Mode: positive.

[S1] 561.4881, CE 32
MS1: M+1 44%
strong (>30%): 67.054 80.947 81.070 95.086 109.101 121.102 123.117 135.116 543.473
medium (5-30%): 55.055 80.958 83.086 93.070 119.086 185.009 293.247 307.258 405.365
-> Composition C36H65O4+; not identified further. Estimated probability 1.00. RT = 17.2 min.
Ranked candidates for C36H66O5 [M+H-H2O]+: CCCCCCC(O)CC=CCCCCCCCC(=O)OC(=O)CCCCCCCC=CCC(O)CCCCCC 4%; CCCCCC=CCC(CCCCCCCCC(=O)O)OC(CC=CCCCCC)CCCCCCCCC(=O)O 4%; CCCCCCC(CC=CCCCCCCCC(=O)O)OC(CC=CCCCCCCCC(=O)O)CCCCCC 4%; CCCCCCC(O)CC=CCCCCCCCC(=O)OC(CC=CCCCCCCCC(=O)O)CCCCCC 3%; other 85%
Assigned peaks: 55.055 C4H7+; 67.054 C5H7+; 81.070 C6H9+; 83.086 C6H11+; 93.070 C7H9+; 95.086 C7H11+; 109.101 C8H13+; 119.086 C9H11+; 121.102 C9H13+; 123.117 C9H15+; 293.247 C19H33O2+

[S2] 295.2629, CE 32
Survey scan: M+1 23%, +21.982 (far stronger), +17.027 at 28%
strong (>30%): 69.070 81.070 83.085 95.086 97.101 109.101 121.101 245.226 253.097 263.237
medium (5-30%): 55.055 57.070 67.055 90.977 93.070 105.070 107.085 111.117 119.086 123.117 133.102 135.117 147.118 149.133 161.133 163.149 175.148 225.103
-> Composition C19H35O2+; not identified further. Class: Fatty Acyls. Estimated probability 1.00. RT = 16.9 min.
Assigned peaks: 55.055 C4H7+; 57.070 C4H9+; 67.055 C5H7+; 69.070 C5H9+; 81.070 C6H9+; 83.085 C6H11+; 93.070 C7H9+; 95.086 C7H11+; 97.101 C7H13+; 105.070 C8H9+; 107.085 C8H11+; 109.101 C8H13+; 111.117 C8H15+; 119.086 C9H11+; 121.101 C9H13+; 123.117 C9H15+; 133.102 C10H13+; 135.117 C10H15+; 147.118 C11H15+; 149.133 C11H17+; 161.133 C12H17+; 163.149 C12H19+; 245.226 C18H29+ (CH6O2 lost); 263.237 C18H31O+ (CH4O lost)

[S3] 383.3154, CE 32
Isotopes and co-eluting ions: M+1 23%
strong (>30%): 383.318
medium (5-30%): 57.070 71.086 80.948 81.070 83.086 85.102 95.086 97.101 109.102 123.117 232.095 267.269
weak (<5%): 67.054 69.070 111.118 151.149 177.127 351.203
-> Composition C23H43O4+; not identified further. Class: Glycerolipids. Estimated probability 1.00. RT = 16.9 min.
Assigned peaks: 57.070 C4H9+; 67.054 C5H7+; 69.070 C5H9+; 71.086 C5H11+; 81.070 C6H9+; 83.086 C6H11+; 85.102 C6H13+; 95.086 C7H11+; 97.101 C7H13+; 109.102 C8H13+; 111.118 C8H15+; 123.117 C9H15+; 151.149 C11H19+; 177.127 C12H17O+; 267.269 C18H35O+; 383.318 precursor

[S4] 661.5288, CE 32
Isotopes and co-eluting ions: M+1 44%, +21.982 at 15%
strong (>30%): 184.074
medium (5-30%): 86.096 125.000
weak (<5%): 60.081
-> Ion C36H74N2O6P+, likely [M+H]+ of C36H73N2O6P; structure open. Class: Sphingolipids. Estimated probability 0.99. RT = 17.3 min.
Assigned peaks: 86.096 C5H12N+; 125.000 C2H6O4P+; 184.074 C5H15NO4P+

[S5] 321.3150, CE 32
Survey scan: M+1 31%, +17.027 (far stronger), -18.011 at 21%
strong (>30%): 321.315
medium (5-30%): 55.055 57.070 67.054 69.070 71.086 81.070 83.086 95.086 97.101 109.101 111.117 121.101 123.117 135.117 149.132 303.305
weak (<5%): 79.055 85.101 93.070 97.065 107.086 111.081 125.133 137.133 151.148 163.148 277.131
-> Composition C22H41O+; not identified further. Class: Fatty Acyls. Estimated probability 1.00. RT = 17.1 min.
Assigned peaks: 55.055 C4H7+; 57.070 C4H9+; 67.054 C5H7+; 69.070 C5H9+; 71.086 C5H11+; 79.055 C6H7+; 81.070 C6H9+; 83.086 C6H11+; 85.101 C6H13+; 93.070 C7H9+; 95.086 C7H11+; 97.065 C6H9O+; 97.101 C7H13+; 107.086 C8H11+; 109.101 C8H13+; 111.081 C7H11O+; 111.117 C8H15+; 121.101 C9H13+; 123.117 C9H15+; 125.133 C9H17+; 135.117 C10H15+; 137.133 C10H17+; 149.132 C11H17+; 151.148 C11H19+; 163.148 C12H19+; 303.305 C22H39+ (H2O lost); 321.315 precursor

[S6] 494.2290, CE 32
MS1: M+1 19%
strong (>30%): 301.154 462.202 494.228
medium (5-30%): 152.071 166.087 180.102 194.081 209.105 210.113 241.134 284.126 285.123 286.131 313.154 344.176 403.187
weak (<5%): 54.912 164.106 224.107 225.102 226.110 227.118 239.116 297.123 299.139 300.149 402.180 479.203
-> Composition C27H32N3O6+; not identified further. Class: Tetrapyrroles and derivatives. Estimated probability 0.92. RT = 17.1 min.
Assigned peaks: 152.071 C8H10NO2+; 164.106 C10H14NO+; 166.087 C9H12NO2+; 180.102 C10H14NO2+; 194.081 C10H12NO3+; 209.105 C11H15NO3+•; 210.113 C11H16NO3+; 224.107 C15H14NO+; 225.102 C14H13N2O+; 241.134 C15H17N2O+; 285.123 C16H17N2O3+; 297.123 C17H17N2O3+; 299.139 C17H19N2O3+; 300.149 C20H18N3+; 301.154 C17H21N2O3+; 313.154 C18H21N2O3+; 344.176 C22H22N3O+; 403.187 C21H27N2O6+ (C6H5N lost); 462.202 C26H28N3O5+ (CH4O lost); 494.228 precursor

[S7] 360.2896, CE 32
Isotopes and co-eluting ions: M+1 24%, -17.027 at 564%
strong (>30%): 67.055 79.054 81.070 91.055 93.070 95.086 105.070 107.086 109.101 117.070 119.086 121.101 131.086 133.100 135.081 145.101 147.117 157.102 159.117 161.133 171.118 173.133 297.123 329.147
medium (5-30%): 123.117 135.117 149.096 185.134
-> Composition C23H38NO2+; not identified further. Estimated probability 0.93. RT = 16.9 min.
Assigned peaks: 67.055 C5H7+; 79.054 C6H7+; 81.070 C6H9+; 91.055 C7H7+; 93.070 C7H9+; 95.086 C7H11+; 105.070 C8H9+; 107.086 C8H11+; 109.101 C8H13+; 117.070 C9H9+; 119.086 C9H11+; 121.101 C9H13+; 123.117 C9H15+; 131.086 C10H11+; 133.100 C10H13+; 135.081 C9H11O+; 135.117 C10H15+; 145.101 C11H13+; 147.117 C11H15+; 149.096 C10H13O+; 157.102 C12H13+; 159.117 C12H15+; 161.133 C12H17+; 173.133 C13H17+

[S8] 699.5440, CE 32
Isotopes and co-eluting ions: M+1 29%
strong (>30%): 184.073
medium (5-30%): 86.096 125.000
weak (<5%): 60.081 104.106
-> SM 34:3;O2, C39H75N2O6P, [M+H]+; sphingomyelin by its class-specific fragments. RT = 17.3 min.
Assigned peaks: 86.096 C5H12N+; 125.000 C2H6O4P+; 184.073 C5H15NO4P+

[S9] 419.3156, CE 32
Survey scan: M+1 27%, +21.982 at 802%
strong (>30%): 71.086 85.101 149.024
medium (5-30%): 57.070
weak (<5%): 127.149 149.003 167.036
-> C26H43O4+ fits the precursor and fragments; [M+H]+ of C26H42O4. Structure not assigned. RT = 17.3 min.
Assigned peaks: 57.070 C4H9+; 71.086 C5H11+; 85.101 C6H13+; 149.024 C8H5O3+

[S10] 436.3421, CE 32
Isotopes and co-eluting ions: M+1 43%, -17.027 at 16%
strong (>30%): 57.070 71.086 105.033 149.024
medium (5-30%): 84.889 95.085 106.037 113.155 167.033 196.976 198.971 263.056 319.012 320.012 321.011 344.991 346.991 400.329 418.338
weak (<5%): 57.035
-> Composition C26H46NO4+; not identified further. Class: Benzene and substituted derivatives. Estimated probability 0.95. RT = 16.9 min.
Ranked candidates for C26H42O4 [M+NH4]+: Diisononyl phthalate, CC(C)CCCCCCOC(=O)c1ccccc1C(=O)OCCCCCCC(C)C 16%; Bis(3,5,5-trimethylhexyl) phthalate, CC(CCOC(=O)c1ccccc1C(=O)OCCC(C)CC(C)(C)C)CC(C)(C)C 9%; Dinonyl phthalate, CCCCCCCCCOC(=O)c1ccccc1C(=O)OCCCCCCCCC 5%; Octyl decyl phthalate, CCCCCCCCCCOC(=O)c1ccccc1C(=O)OCCCCCCCC 3%; other 67%
Assigned peaks: 57.070 C4H9+; 71.086 C5H11+; 95.085 C7H11+; 105.033 C7H5O+; 149.024 C8H5O3+

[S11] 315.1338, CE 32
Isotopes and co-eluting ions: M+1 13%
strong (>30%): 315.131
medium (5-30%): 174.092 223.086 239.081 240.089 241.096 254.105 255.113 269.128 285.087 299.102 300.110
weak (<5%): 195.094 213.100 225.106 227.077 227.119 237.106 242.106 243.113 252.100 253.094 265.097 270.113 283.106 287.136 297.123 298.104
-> Level 3: related to the [M+H]+ ion of 8,9-dimethoxy-2,4-dimethyl-5-oxo-6-hydropyridino[3,4-c]quinolinecarboxylic aci d, COc1cc2[nH]c(=O)c3c(C)nc(C)c(C(=O)O)c3c2cc1OC, with +H2 -O (-13.9793 Da). Ion C17H19N2O4+, neutral C17H18N2O4. The formula is firmer than the structure. RT = 17.0 min.
Assigned peaks: 223.086 C14H11N2O+ (C3H8O3 lost); 239.081 C14H11N2O2+ (C3H8O2 lost); 240.089 C14H12N2O2+•; 254.105 C15H14N2O2+•; 255.113 C15H15N2O2+ (C2H4O2 lost); 285.087 C15H13N2O4+ (C2H6 lost); 297.123 C17H17N2O3+ (H2O lost); 299.102 C16H15N2O4+ (CH4 lost); 300.110 C16H16N2O4+•; 315.131 precursor

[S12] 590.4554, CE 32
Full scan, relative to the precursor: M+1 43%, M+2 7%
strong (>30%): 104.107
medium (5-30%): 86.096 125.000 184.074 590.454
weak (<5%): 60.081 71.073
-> Composition C32H65NO6P+; not identified further. Class: Glycerophospholipids. Estimated probability 0.98. RT = 17.1 min.
Assigned peaks: 60.081 C3H10N+; 86.096 C5H12N+; 104.107 C5H14NO+; 125.000 C2H6O4P+; 184.074 C5H15NO4P+; 590.454 precursor

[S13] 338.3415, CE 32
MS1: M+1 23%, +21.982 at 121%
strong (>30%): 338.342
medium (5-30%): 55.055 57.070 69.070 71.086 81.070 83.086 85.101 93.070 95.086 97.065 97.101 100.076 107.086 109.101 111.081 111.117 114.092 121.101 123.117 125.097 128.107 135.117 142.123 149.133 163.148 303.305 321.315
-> FA 22:1 amide, C22H43NO, [M+H]+ (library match). (fatty acid amide). RT = 17.1 min.
Assigned peaks: 55.055 C4H7+; 57.070 C4H9+; 69.070 C5H9+; 71.086 C5H11+; 81.070 C6H9+; 83.086 C6H11+; 85.101 C6H13+; 93.070 C7H9+; 95.086 C7H11+; 97.065 C6H9O+; 97.101 C7H13+; 100.076 C5H10NO+; 107.086 C8H11+; 109.101 C8H13+; 111.081 C7H11O+; 111.117 C8H15+; 114.092 C6H12NO+; 121.101 C9H13+; 123.117 C9H15+; 125.097 C8H13O+; 128.107 C7H14NO+; 135.117 C10H15+; 142.123 C8H16NO+; 149.133 C11H17+; 163.148 C12H19+; 303.305 C22H39+ (H2O + NH3 lost); 321.315 C22H41O+ (NH3 lost); 338.342 precursor

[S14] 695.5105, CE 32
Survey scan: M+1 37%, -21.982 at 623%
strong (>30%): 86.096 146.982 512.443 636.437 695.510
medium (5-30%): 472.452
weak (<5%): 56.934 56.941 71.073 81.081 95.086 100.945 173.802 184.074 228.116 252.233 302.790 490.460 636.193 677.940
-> Ion C37H73N2NaO6P+, likely [M+Na]+ of C37H73N2O6P; structure open. Class: Sphingolipids. Estimated probability 0.98. RT = 17.2 min.
Assigned peaks: 86.096 C5H12N+; 146.982 C2H5NaO4P+; 472.452 C32H58NO+; 512.443 C32H59NNaO2+; 636.437 C34H64NNaO6P+ (C3H9N lost); 695.510 precursor

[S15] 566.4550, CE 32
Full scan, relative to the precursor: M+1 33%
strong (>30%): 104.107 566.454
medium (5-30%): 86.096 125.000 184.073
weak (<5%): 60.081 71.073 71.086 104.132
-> Composition C30H65NO6P+; not identified further. Class: Glycerophospholipids. Estimated probability 1.00. RT = 17.4 min.
Assigned peaks: 60.081 C3H10N+; 86.096 C5H12N+; 104.107 C5H14NO+; 125.000 C2H6O4P+; 184.073 C5H15NO4P+; 566.454 precursor

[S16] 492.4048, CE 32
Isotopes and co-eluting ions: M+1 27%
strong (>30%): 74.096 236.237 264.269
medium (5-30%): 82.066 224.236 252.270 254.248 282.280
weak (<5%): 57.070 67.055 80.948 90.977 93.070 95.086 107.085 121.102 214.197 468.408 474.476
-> Best formula C30H53NO4 as [M+H]+; not identified further. RT = 17.2 min.
Assigned peaks: 74.096 C4H12N+; 82.066 C5H8N+; 236.237 C16H30N+; 252.270 C17H34N+; 254.248 C16H32NO+; 264.269 C18H34N+; 282.280 C18H36NO+

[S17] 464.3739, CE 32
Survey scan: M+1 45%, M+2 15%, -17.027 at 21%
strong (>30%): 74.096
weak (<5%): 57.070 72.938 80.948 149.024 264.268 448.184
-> Best ion formula, uncertain: C28H50NO4+. Estimated probability 0.78. RT = 16.9 min.
Assigned peaks: 74.096 C4H12N+

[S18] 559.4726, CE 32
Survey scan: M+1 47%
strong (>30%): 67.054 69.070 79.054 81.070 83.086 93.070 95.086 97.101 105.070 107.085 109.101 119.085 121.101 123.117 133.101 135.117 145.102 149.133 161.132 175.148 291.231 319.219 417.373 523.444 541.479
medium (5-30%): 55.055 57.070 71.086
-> Composition C36H63O4+; not identified further. Class: Fatty Acyls. Estimated probability 0.98. RT = 16.9 min.
Assigned peaks: 55.055 C4H7+; 57.070 C4H9+; 67.054 C5H7+; 69.070 C5H9+; 71.086 C5H11+; 79.054 C6H7+; 81.070 C6H9+; 83.086 C6H11+; 93.070 C7H9+; 95.086 C7H11+; 97.101 C7H13+; 105.070 C8H9+; 107.085 C8H11+; 109.101 C8H13+; 119.085 C9H11+; 121.101 C9H13+; 123.117 C9H15+; 133.101 C10H13+; 135.117 C10H15+; 145.102 C11H13+; 149.133 C11H17+; 175.148 C13H19+; 291.231 C19H31O2+; 417.373 C28H49O2+

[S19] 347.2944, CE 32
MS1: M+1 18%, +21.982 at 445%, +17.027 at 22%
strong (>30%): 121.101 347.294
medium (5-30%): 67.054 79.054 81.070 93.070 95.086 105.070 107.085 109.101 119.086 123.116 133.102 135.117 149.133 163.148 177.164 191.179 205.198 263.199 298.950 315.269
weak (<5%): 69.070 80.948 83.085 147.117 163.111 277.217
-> Composition C23H39O2+; not identified further. Estimated probability 0.99. RT = 17.3 min.
Assigned peaks: 67.054 C5H7+; 69.070 C5H9+; 79.054 C6H7+; 81.070 C6H9+; 83.085 C6H11+; 93.070 C7H9+; 95.086 C7H11+; 105.070 C8H9+; 107.085 C8H11+; 109.101 C8H13+; 119.086 C9H11+; 121.101 C9H13+; 123.116 C9H15+; 133.102 C10H13+; 135.117 C10H15+; 147.117 C11H15+; 149.133 C11H17+; 163.148 C12H19+; 177.164 C13H21+; 191.179 C14H23+; 277.217 C18H29O2+ (C5H10 lost); 315.269 C22H35O+ (CH4O lost); 347.294 precursor

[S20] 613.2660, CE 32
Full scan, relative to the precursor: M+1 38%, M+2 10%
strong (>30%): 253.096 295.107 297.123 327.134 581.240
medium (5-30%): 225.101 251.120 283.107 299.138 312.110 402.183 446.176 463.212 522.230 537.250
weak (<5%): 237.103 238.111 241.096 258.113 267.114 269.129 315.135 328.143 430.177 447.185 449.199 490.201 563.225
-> Ion C34H37N4O7+, likely [M+H]+ of C34H36N4O7; structure open. Class: Tetrapyrroles and derivatives. Estimated probability 0.92. RT = 17.1 min.
Assigned peaks: 267.114 C16H15N2O2+; 269.129 C16H17N2O2+; 295.107 C17H15N2O3+; 297.123 C17H17N2O3+; 299.138 C17H19N2O3+; 312.110 C17H16N2O4+•; 327.134 C18H19N2O4+; 446.176 C30H24NO3+; 447.185 C33H23N2+; 463.212 C28H31O6+; 537.250 C32H33N4O4+ (C2H4O3 lost); 581.240 C33H33N4O6+ (CH4O lost)

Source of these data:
Species: Homo sapiens
Acquired on: Thermo Q Exactive HF-X Orbitrap
Study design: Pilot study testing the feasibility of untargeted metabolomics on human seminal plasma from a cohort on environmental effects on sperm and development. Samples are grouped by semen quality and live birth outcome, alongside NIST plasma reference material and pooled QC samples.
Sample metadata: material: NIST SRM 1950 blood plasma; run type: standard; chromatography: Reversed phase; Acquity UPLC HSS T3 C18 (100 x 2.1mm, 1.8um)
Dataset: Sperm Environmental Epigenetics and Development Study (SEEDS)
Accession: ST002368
